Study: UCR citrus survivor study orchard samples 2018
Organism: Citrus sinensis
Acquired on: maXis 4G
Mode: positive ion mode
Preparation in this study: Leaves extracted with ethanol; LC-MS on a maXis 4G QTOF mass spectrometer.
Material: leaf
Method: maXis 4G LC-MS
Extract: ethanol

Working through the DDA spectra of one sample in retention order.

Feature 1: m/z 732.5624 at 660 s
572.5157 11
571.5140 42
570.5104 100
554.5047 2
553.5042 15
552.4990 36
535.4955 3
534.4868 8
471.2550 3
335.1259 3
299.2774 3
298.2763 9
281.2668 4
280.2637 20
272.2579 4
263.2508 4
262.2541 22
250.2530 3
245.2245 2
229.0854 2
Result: Ion C40H78NO10+, likely [M+H]+ of C40H77NO10; structure open. Likely class: Sphingolipids.
Peak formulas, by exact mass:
m/z 262.2541 C18H32N+
m/z 272.2579 C16H34NO2+
m/z 280.2637 C18H34NO+
m/z 534.4868 C34H64NO3+
m/z 552.4990 C34H66NO4+
m/z 570.5104 C34H68NO5+

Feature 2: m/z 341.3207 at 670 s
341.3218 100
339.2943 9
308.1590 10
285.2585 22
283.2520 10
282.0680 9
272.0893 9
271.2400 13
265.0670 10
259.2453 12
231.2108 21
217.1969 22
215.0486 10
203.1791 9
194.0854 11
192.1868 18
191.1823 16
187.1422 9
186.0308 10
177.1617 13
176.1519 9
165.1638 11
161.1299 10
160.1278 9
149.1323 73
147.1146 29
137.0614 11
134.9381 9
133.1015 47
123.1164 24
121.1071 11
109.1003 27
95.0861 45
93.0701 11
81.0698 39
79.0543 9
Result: Ion formula C25H41+; adduct and structure open.
Possible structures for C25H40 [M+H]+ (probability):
0.11 subrutilene E, C=C1C2(C)CCCC13CC1(C)CCC4(C)CCC(C(C)C)C4C1C3C2
0.04 subrutilene D, CC(C)C1CCC2(C)CCC3(C)C=C4C(CC5(C)CCCC45C)C3C12
0.03 Clavaphyllene, C=C1CCC=C(C)CCC2C1CC2(C)CCC=C(C)CCC=C(C)C
0.82 something else
Peak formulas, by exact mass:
m/z 79.0543 C6H7+
m/z 81.0698 C6H9+
m/z 93.0701 C7H9+
m/z 95.0861 C7H11+
m/z 109.1003 C8H13+
m/z 123.1164 C9H15+
m/z 133.1015 C10H13+
m/z 149.1323 C11H17+
m/z 165.1638 C12H21+
m/z 203.1791 C15H23+
m/z 231.2108 C17H27+
m/z 285.2585 C21H33+ loss of C4H8
m/z 341.3218 C25H41+ (precursor)

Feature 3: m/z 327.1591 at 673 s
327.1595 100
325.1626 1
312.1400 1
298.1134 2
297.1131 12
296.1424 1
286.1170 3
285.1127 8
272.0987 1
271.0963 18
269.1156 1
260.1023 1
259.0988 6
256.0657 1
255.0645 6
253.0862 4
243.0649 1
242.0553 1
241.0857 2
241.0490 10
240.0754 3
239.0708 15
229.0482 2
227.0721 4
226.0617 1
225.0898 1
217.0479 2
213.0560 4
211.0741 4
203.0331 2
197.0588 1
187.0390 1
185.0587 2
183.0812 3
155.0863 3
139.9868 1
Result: Ion C20H23O4+, likely [M+H]+ of C20H22O4; structure open.
Possible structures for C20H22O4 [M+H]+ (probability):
0.29 Dentatin, C=CC(C)(C)c1c2c(c(OC)c3ccc(=O)oc13)C=CC(C)(C)O2
0.17 C=CC(C)(C)c1c(OC)c2c(c3ccc(=O)oc13)OC(C)(C)C=C2
0.54 something else
Peak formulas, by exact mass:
m/z 155.0863 C12H11+
m/z 183.0812 C13H11O+
m/z 187.0390 C11H7O3+
m/z 203.0331 C11H7O4+
m/z 239.0708 C15H11O3+ loss of C5H12O
m/z 241.0490 C14H9O4+ loss of C6H14
m/z 241.0857 C15H13O3+ loss of C5H10O
m/z 243.0649 C14H11O4+ loss of C6H12
m/z 253.0862 C16H13O3+ loss of C4H10O
m/z 255.0645 C15H11O4+ loss of C5H12
m/z 271.0963 C16H15O4+ loss of C4H8
m/z 285.1127 C17H17O4+ loss of C3H6
m/z 297.1131 C18H17O4+ loss of C2H6
m/z 327.1595 C20H23O4+ (precursor)

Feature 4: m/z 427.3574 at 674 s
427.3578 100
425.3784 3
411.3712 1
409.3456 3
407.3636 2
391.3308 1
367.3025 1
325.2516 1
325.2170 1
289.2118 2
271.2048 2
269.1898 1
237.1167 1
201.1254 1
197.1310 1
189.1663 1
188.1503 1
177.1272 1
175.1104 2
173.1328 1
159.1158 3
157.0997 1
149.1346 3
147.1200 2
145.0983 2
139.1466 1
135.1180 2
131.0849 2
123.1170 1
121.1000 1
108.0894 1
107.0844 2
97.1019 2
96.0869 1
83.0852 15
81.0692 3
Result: Ion formula C29H47O2+; adduct and structure open.
Possible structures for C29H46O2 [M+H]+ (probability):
0.06 7-Oxostigmasterol, CCC(C=CC(C)C1CCC2C3C(=O)C=C4CC(O)CCC4(C)C3CCC12C)C(C)C
0.04 CC1(C)CCC2(C)CCC3=C(C(=O)CC4C3(C)CCC3C(C)(C)C(O)CCC43C)C2C1
0.03 CCC(C)=C(C)CCC(C)C1CCC2C3C(=O)C=C4CC(O)CCC4(C)C3CCC12C
0.87 something else
Peak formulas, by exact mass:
m/z 81.0692 C6H9+
m/z 83.0852 C6H11+
m/z 97.1019 C7H13+
m/z 123.1170 C9H15+
m/z 131.0849 C10H11+
m/z 173.1328 C13H17+
m/z 177.1272 C12H17O+
m/z 269.1898 C19H25O+
m/z 409.3456 C29H45O+ loss of H2O
m/z 427.3578 C29H47O2+ (precursor)

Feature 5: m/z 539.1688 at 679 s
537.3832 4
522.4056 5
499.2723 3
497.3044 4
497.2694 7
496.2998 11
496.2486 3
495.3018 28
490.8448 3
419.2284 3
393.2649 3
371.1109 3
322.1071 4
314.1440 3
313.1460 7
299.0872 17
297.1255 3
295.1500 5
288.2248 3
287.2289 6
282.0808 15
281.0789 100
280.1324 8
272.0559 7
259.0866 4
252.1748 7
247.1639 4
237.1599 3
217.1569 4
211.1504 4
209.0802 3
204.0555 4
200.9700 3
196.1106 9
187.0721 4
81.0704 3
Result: Ion formula C30H28NaO8+; adduct and structure open.
Peak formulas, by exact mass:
m/z 281.0789 C15H14NaO4+

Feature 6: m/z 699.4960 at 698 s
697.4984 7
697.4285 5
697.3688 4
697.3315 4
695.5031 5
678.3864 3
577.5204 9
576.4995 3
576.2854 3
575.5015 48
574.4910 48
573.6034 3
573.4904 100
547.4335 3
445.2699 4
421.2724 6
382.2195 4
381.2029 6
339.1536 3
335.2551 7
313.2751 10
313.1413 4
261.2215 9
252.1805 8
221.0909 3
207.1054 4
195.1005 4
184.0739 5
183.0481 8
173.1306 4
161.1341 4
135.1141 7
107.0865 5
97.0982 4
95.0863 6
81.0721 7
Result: [M+H]+ of C39H71O8P: CCC=CCC=CCC=CCCCCCCCC(=O)OC(COC(=O)CCCCCCCCCCCCCCC)COP(=O)(O)OCC, or an isomer much like it. Likely class: Glycerophospholipids.
Possible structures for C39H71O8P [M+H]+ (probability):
0.39 CCC=CCC=CCC=CCCCCCCCC(=O)OC(COC(=O)CCCCCCCCCCCCCCC)COP(=O)(O)OCC
0.04 CCCCC=CCC=CCCCCCCCC(=O)OC(COC(=O)CCCCCCCC=CCCCCCCC)COP(=O)(O)OCC
0.03 CCC=CCC=CCC=CCCCCCCCC(=O)OCC(COP(=O)(O)OCC)OC(=O)CCCCCCCCCCCCCCC (in silico)
0.54 something else
Peak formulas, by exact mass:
m/z 95.0863 C7H11+
m/z 107.0865 C8H11+
m/z 261.2215 C18H29O+
m/z 313.1413 C12H26O7P+
m/z 313.2751 C19H37O3+
m/z 381.2029 C17H34O7P+
m/z 421.2724 C21H42O6P+
m/z 573.4904 C37H65O4+
m/z 577.5204 C37H69O4+

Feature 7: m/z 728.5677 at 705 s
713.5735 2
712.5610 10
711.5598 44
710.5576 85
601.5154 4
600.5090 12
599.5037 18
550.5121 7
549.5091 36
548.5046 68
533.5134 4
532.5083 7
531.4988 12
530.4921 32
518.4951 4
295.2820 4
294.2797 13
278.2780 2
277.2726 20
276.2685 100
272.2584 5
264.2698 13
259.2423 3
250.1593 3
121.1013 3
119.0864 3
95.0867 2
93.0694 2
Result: [M+H]+ of HexCer 35:2;O3, C41H77NO9.
Peak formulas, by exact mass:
m/z 264.2698 C18H34N+
m/z 272.2584 C16H34NO2+
m/z 276.2685 C19H34N+
m/z 294.2797 C19H36NO+
m/z 530.4921 C35H64NO2+
m/z 531.4988 C32H67O5+
m/z 532.5083 C35H66NO2+
m/z 548.5046 C35H66NO3+
m/z 599.5037 C39H67O4+
m/z 710.5576 C41H76NO8+ loss of H2O

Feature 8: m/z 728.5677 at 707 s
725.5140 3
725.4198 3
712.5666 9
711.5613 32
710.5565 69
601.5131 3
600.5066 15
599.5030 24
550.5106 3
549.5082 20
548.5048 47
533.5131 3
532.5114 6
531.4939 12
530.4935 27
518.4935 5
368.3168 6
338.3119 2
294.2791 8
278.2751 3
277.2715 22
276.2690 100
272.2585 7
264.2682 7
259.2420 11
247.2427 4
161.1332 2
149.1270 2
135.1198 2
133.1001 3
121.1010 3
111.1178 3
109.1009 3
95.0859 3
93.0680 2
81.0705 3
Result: [M+H]+ of HexCer 35:2;O3, C41H77NO9.
Peak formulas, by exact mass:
m/z 259.2420 C19H31+
m/z 264.2682 C18H34N+
m/z 272.2585 C16H34NO2+
m/z 276.2690 C19H34N+
m/z 294.2791 C19H36NO+
m/z 368.3168 C22H42NO3+
m/z 518.4935 C34H64NO2+
m/z 530.4935 C35H64NO2+
m/z 532.5114 C35H66NO2+
m/z 548.5048 C35H66NO3+
m/z 599.5030 C39H67O4+
m/z 710.5565 C41H76NO8+ loss of H2O

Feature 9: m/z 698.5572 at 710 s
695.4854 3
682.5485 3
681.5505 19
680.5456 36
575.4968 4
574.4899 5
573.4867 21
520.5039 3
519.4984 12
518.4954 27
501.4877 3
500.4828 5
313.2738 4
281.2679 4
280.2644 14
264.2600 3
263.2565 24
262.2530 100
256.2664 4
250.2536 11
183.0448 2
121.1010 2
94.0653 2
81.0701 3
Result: Ion C40H76NO8+, likely [M+H]+ of C40H75NO8; structure open. Likely class: Sphingolipids.
Peak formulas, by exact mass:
m/z 250.2536 C17H32N+
m/z 262.2530 C18H32N+
m/z 280.2644 C18H34NO+
m/z 500.4828 C34H62NO+
m/z 518.4954 C34H64NO2+
m/z 573.4867 C37H65O4+
m/z 680.5456 C40H74NO7+ loss of H2O

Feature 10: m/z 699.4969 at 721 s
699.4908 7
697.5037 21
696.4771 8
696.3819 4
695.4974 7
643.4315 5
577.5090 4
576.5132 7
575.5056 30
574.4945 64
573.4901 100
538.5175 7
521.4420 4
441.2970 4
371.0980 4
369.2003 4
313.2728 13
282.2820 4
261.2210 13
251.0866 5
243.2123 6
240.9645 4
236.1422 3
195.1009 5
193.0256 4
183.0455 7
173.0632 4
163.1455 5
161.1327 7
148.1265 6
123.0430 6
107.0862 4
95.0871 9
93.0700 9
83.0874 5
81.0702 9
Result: [M+H]+ of C39H71O8P: CCC=CCC=CCC=CCCCCCCCC(=O)OC(COC(=O)CCCCCCCCCCCCCCC)COP(=O)(O)OCC, or an isomer much like it. Likely class: Glycerophospholipids.
Possible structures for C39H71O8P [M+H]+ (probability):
0.38 CCC=CCC=CCC=CCCCCCCCC(=O)OC(COC(=O)CCCCCCCCCCCCCCC)COP(=O)(O)OCC
0.04 CCCCC=CCC=CCCCCCCCC(=O)OC(COC(=O)CCCCCCCC=CCCCCCCC)COP(=O)(O)OCC
0.03 CCC=CCC=CCC=CCCCCCCCC(=O)OCC(COP(=O)(O)OCC)OC(=O)CCCCCCCCCCCCCCC (in silico)
0.55 something else
Peak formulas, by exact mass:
m/z 81.0702 C6H9+
m/z 93.0700 C7H9+
m/z 107.0862 C8H11+
m/z 161.1327 C12H17+
m/z 195.1009 C11H15O3+
m/z 261.2210 C18H29O+
m/z 573.4901 C37H65O4+
m/z 574.4945 C37H66O4+•
m/z 575.5056 C37H67O4+
m/z 699.4908 C39H72O8P+ (precursor)

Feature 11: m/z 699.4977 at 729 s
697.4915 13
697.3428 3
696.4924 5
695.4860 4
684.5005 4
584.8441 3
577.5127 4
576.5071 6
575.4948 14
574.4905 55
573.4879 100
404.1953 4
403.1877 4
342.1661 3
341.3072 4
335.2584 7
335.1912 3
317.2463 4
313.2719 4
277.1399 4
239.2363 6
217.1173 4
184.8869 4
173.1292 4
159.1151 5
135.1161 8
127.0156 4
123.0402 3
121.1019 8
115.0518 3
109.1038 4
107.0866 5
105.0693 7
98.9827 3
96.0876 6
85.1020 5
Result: Ion C39H72O8P+, likely [M+H]+ of C39H71O8P; structure open. Likely class: Glycerophospholipids.
Possible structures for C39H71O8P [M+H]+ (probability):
0.30 CCC=CCC=CCC=CCCCCCCCC(=O)OC(COC(=O)CCCCCCCCCCCCCCC)COP(=O)(O)OCC
0.04 CCC=CCC=CCC=CCCCCCCCC(=O)OCC(COP(=O)(O)OCC)OC(=O)CCCCCCCCCCCCCCC (in silico)
0.66 something else
Peak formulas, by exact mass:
m/z 85.1020 C6H13+
m/z 105.0693 C8H9+
m/z 107.0866 C8H11+
m/z 121.1019 C9H13+
m/z 127.0156 C2H8O4P+
m/z 135.1161 C10H15+
m/z 239.2363 C16H31O+
m/z 335.2584 C21H35O3+
m/z 573.4879 C37H65O4+

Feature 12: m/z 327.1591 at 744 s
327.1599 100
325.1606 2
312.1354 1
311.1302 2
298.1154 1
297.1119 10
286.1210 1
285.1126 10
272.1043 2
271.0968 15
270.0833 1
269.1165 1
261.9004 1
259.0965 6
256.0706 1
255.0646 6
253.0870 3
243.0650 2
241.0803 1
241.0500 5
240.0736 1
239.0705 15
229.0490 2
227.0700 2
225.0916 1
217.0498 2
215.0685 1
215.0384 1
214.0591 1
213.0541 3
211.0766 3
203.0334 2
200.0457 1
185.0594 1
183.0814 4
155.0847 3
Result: Ion C20H23O4+, likely [M+H]+ of C20H22O4; structure open.
Possible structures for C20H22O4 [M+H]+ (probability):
0.29 Dentatin, C=CC(C)(C)c1c2c(c(OC)c3ccc(=O)oc13)C=CC(C)(C)O2
0.17 C=CC(C)(C)c1c(OC)c2c(c3ccc(=O)oc13)OC(C)(C)C=C2
0.54 something else
Peak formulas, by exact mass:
m/z 183.0814 C13H11O+
m/z 185.0594 C12H9O2+
m/z 203.0334 C11H7O4+
m/z 211.0766 C14H11O2+
m/z 213.0541 C13H9O3+
m/z 217.0498 C12H9O4+
m/z 225.0916 C15H13O2+
m/z 227.0700 C14H11O3+
m/z 229.0490 C13H9O4+ loss of C7H14
m/z 239.0705 C15H11O3+ loss of C5H12O
m/z 241.0500 C14H9O4+ loss of C6H14
m/z 243.0650 C14H11O4+ loss of C6H12
m/z 253.0870 C16H13O3+ loss of C4H10O
m/z 255.0646 C15H11O4+ loss of C5H12
m/z 259.0965 C15H15O4+ loss of C5H8
m/z 271.0968 C16H15O4+ loss of C4H8
m/z 272.1043 C16H16O4+•
m/z 285.1126 C17H17O4+ loss of C3H6
m/z 297.1119 C18H17O4+ loss of C2H6
m/z 327.1599 C20H23O4+ (precursor)

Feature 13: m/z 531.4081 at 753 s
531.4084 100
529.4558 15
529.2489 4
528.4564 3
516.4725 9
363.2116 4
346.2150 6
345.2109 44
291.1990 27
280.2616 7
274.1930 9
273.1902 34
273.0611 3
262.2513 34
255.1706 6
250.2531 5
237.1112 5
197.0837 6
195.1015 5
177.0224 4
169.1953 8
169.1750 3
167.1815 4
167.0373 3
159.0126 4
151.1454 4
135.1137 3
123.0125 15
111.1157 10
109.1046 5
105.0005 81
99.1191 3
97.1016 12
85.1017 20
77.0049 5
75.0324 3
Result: [M+H]+ of C30H58O5S: CCCCCCCCCCCCOC(=O)CCSCCC(=O)OCCCCCCC(O)CCCCC, or an isomer much like it. Likely class: Carboxylic acids and derivatives.
Possible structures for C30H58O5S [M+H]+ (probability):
0.21 Didodecyl 3,3'-sulphinylbispropionate, CCCCCCCCCCCCOC(=O)CC[S+]([O-])CCC(=O)OCCCCCCCCCCCC
0.12 CCCCCCCCCCCCOC(=O)CCSCCC(=O)OCCCCCCC(O)CCCCC
0.67 something else
Peak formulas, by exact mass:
m/z 77.0049 C2H5OS+
m/z 85.1017 C6H13+
m/z 97.1016 C7H13+
m/z 105.0005 C3H5O2S+
m/z 169.1953 C12H25+
m/z 177.0224 C6H9O4S+
m/z 195.1015 C11H15O3+
m/z 197.0837 C7H17O4S+
m/z 291.1990 C15H31O3S+
m/z 345.2109 C18H33O4S+
m/z 531.4084 C30H59O5S+ (precursor)

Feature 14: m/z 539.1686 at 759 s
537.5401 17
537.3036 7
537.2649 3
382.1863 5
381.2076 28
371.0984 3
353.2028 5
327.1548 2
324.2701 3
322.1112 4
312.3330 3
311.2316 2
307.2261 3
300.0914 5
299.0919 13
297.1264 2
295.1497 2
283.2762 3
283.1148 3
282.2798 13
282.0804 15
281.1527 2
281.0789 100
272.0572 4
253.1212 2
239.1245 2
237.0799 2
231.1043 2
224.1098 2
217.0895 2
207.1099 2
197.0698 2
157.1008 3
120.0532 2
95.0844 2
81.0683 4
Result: Ion formula C30H28NaO8+; adduct and structure open.
Peak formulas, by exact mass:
m/z 281.0789 C15H14NaO4+
m/z 299.0919 C17H15O5+

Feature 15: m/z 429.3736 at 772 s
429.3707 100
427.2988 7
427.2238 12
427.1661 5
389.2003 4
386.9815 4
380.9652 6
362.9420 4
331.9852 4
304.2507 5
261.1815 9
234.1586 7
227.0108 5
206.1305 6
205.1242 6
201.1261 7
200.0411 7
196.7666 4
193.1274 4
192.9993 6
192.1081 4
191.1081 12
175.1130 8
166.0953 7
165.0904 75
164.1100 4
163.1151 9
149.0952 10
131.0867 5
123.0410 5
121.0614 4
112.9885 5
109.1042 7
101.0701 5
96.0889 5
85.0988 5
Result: Ion formula C29H49O2+; adduct and structure open.
Peak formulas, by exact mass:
m/z 165.0904 C10H13O2+
m/z 429.3707 C29H49O2+ (precursor)

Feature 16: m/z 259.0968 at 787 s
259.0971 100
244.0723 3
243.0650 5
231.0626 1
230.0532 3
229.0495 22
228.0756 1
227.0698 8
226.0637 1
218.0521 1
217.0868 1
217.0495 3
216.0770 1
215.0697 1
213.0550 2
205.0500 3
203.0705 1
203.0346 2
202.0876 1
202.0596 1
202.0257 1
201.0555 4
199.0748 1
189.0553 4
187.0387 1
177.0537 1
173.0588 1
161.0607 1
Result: Ion C15H15O4+, likely [M+H]+ of C15H14O4; structure open.
Possible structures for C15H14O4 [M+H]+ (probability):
0.24 Xanthoxyletin, COc1c2c(cc3oc(=O)ccc13)OC(C)(C)C=C2
0.07 5-Methoxyseselin, COc1cc2c(c3oc(=O)ccc13)C=CC(C)(C)O2
0.69 something else
Peak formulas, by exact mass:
m/z 161.0607 C10H9O2+ loss of C5H6O2
m/z 189.0553 C11H9O3+ loss of C4H6O
m/z 201.0555 C12H9O3+ loss of C3H6O
m/z 203.0346 C11H7O4+ loss of C4H8
m/z 205.0500 C11H9O4+ loss of C4H6
m/z 213.0550 C13H9O3+ loss of C2H6O
m/z 215.0697 C13H11O3+ loss of C2H4O
m/z 217.0495 C12H9O4+ loss of C3H6
m/z 217.0868 C13H13O3+ loss of C2H2O
m/z 227.0698 C14H11O3+ loss of CH4O
m/z 229.0495 C13H9O4+ loss of C2H6
m/z 243.0650 C14H11O4+ loss of CH4
m/z 259.0971 C15H15O4+ (precursor)

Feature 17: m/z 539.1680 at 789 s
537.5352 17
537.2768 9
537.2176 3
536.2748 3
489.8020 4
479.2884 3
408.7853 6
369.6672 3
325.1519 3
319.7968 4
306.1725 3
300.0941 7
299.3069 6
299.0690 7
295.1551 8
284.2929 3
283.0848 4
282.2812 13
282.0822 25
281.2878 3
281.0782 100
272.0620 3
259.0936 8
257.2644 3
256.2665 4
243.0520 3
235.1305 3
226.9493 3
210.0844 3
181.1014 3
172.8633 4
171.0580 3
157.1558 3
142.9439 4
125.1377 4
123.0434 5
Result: Ion formula C30H28NaO8+; adduct and structure open.
Peak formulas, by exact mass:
m/z 123.0434 C7H7O2+
m/z 259.0936 C13H16NaO4+
m/z 281.0782 C15H14NaO4+
m/z 299.0690 C18H12NaO3+

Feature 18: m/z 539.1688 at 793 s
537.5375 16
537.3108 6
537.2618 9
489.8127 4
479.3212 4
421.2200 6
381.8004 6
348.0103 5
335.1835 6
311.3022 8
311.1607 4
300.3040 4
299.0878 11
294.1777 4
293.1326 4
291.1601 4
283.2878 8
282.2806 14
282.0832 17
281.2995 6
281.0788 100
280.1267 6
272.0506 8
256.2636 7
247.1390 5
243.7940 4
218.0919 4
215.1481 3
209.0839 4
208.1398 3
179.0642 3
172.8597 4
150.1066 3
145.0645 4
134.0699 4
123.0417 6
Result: Ion formula C30H28NaO8+; adduct and structure open.
Peak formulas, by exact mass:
m/z 123.0417 C5H8NaO2+
m/z 281.0788 C15H14NaO4+
